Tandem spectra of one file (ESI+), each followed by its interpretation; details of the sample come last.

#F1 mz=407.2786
Mz 95.085 Int 177 C7H11+
Mz 107.086 Int 215 C8H11+
Mz 145.101 Int 200 C11H13+
Mz 149.133 Int 193 C11H17+
Mz 157.101 Int 332 C12H13+
Mz 159.119 Int 274
Mz 173.133 Int 237 C13H17+
Mz 175.112 Int 315 C12H15O+
Mz 185.131 Int 177 C14H17+
Mz 189.131 Int 219
Mz 211.148 Int 309 C16H19+
Mz 213.167 Int 236
Mz 229.157 Int 168 C16H21O+
Mz 335.235 Int 330 C24H31O+ loss of H8O4
Mz 343.259 Int 229
Mz 353.247 Int 999 C24H33O2+ loss of 3 H2O
Mz 354.249 Int 262
Mz 371.258 Int 413 C24H35O3+ loss of 2 H2O
The ion is C24H39O5+. Class: Steroids and steroid derivatives. Confidence 1.00. Retention 4.8 min.

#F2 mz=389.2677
Mz 107.084 Int 258
Mz 133.100 Int 285
Mz 135.116 Int 397 C10H15+
Mz 143.086 Int 231 C11H11+
Mz 149.133 Int 188 C11H17+
Mz 159.116 Int 271 C12H15+
Mz 163.111 Int 332 C11H15O+
Mz 173.130 Int 333
Mz 175.113 Int 535 C12H15O+
Mz 177.128 Int 317 C12H17O+
Mz 195.136 Int 380 C12H19O2+
Mz 207.137 Int 300 C13H19O2+
Mz 277.176 Int 293
Mz 353.248 Int 287 C24H33O2+ loss of 2 H2O
Mz 371.257 Int 474 C24H35O3+ loss of H2O
Mz 372.258 Int 305
Mz 387.255 Int 278
Mz 389.266 Int 999 C24H37O4+ (precursor)
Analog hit: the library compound | COC(=O)CCC(C)C1CCC2C3CC(=O)C4CC(=O)CCC4(C)C3CCC12C | [M+H]+ | delta -14.0157 | -CH2. 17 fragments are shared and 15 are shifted. That gives C24H36O4 ([M+H]+). The link is tentative. Retention 5.4 min.

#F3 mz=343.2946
Mz 95.086 Int 83 C7H11+
Mz 117.069 Int 53 C9H9+
Mz 147.114 Int 46 C6H15N2O2+
Mz 164.055 Int 67
Mz 183.174 Int 125 C12H23O+
Mz 184.181 Int 61
Mz 193.105 Int 63
Mz 194.099 Int 46
Mz 199.079 Int 48
Mz 240.233 Int 999 C15H30NO+
Mz 241.234 Int 130
Mz 245.048 Int 46
Mz 269.080 Int 61
Mz 275.929 Int 60
Mz 276.927 Int 48
Mz 290.923 Int 61
Mz 291.207 Int 46
Mz 300.071 Int 48
The ion is C19H39N2O3+. Class: Carboxylic acids and derivatives. Confidence 0.98. Retention 5.4 min.

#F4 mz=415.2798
Mz 95.085 Int 229 C7H11+
Mz 109.101 Int 282 C8H13+
Mz 119.086 Int 344 C9H11+
Mz 121.100 Int 319 C9H13+
Mz 133.100 Int 361 C10H13+
Mz 135.117 Int 440 C10H15+
Mz 145.101 Int 247 C11H13+
Mz 147.117 Int 653 C11H15+
Mz 149.133 Int 413 C11H17+
Mz 161.133 Int 591 C12H17+
Mz 175.148 Int 359 C13H19+
Mz 189.163 Int 276
Mz 201.164 Int 310 C15H21+
Mz 215.180 Int 263 C16H23+
Mz 321.254 Int 244
Mz 339.267 Int 246
Mz 357.279 Int 999
Mz 358.282 Int 385
The ion is C24H40NaO4+. Class: Steroids and steroid derivatives. Confidence 1.00. Retention 5.6 min.

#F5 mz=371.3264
Mz 93.065 Int 103 C2H9N2O2+
Mz 95.088 Int 94
Mz 100.967 Int 112
Mz 109.099 Int 97
Mz 123.115 Int 96
Mz 145.100 Int 109 C11H13+
Mz 147.121 Int 143
Mz 157.103 Int 96
Mz 159.115 Int 197
Mz 171.120 Int 103
Mz 199.149 Int 115 C15H19+
Mz 213.167 Int 127
Mz 265.900 Int 95
Mz 268.262 Int 999 C17H34NO+
Mz 269.265 Int 142
Mz 276.987 Int 114
Mz 313.951 Int 101
Mz 355.263 Int 176
The ion is C21H43N2O3+. Confidence 0.96. Retention 6.0 min.

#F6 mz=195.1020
Mz 93.032 Int 64
Mz 95.050 Int 572 C6H7O+
Mz 96.052 Int 58
Mz 97.054 Int 76
Mz 114.953 Int 70
Mz 118.923 Int 102
Mz 121.028 Int 999 C7H5O2+ loss of C4H10O
Mz 122.032 Int 65
Mz 133.927 Int 61
Mz 134.097 Int 54
Mz 136.933 Int 67
Mz 139.038 Int 75 C7H7O3+ loss of C4H8
Mz 149.060 Int 217 C9H9O2+ loss of C2H6O
Mz 150.066 Int 83
Mz 151.010 Int 59
Mz 152.064 Int 60
Mz 156.047 Int 62
Mz 167.067 Int 58
Ion C11H15O3+, likely [M+H]+ of C11H14O3; structure open. Confidence 0.90. Retention 6.1 min.
Possible structures for C11H14O3 [M+H]+ (probability): Butyl paraben, CCCCOC(=O)c1ccc(O)cc1 28%; Isobutyl 4-hydroxybenzoate, CC(C)COC(=O)c1ccc(O)cc1 5%; butyl 6-oxocyclohexa-1,3-diene-1-carboxylate, CCCCOC(=O)C1=CC=CCC1=O 3%; other 64%

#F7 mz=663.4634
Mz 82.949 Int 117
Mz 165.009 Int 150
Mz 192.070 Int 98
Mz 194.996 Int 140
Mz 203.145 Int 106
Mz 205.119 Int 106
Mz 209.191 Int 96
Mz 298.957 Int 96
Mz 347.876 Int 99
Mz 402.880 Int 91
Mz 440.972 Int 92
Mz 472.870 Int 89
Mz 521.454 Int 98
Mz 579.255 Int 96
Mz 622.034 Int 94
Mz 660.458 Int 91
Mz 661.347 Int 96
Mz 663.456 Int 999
Unknown. Retention 7.8 min.

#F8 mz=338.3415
Mz 92.048 Int 90
Mz 102.087 Int 75
Mz 107.060 Int 85
Mz 116.105 Int 91
Mz 123.055 Int 76
Mz 131.068 Int 78
Mz 136.091 Int 106
Mz 139.062 Int 83
Mz 178.076 Int 127
Mz 184.889 Int 104
Mz 204.180 Int 88
Mz 238.133 Int 81
Mz 241.149 Int 101
Mz 256.264 Int 999 C16H34NO+ loss of C6H10
Mz 257.266 Int 275
Mz 268.083 Int 90
Mz 281.132 Int 104
Mz 338.342 Int 320 C22H44NO+ (precursor)
The ion is C22H44NO+. Confidence 0.94. Retention 9.5 min.

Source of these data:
Listed for the study as a whole: Homo sapiens, Rattus norvegicus
MS platform: maXis
Preparation in this study: Stool extracts, C18 reversed-phase UHPLC, Bruker maXis Impact QTOF, positive polarity LC-MS/MS.
Material: stool
Method: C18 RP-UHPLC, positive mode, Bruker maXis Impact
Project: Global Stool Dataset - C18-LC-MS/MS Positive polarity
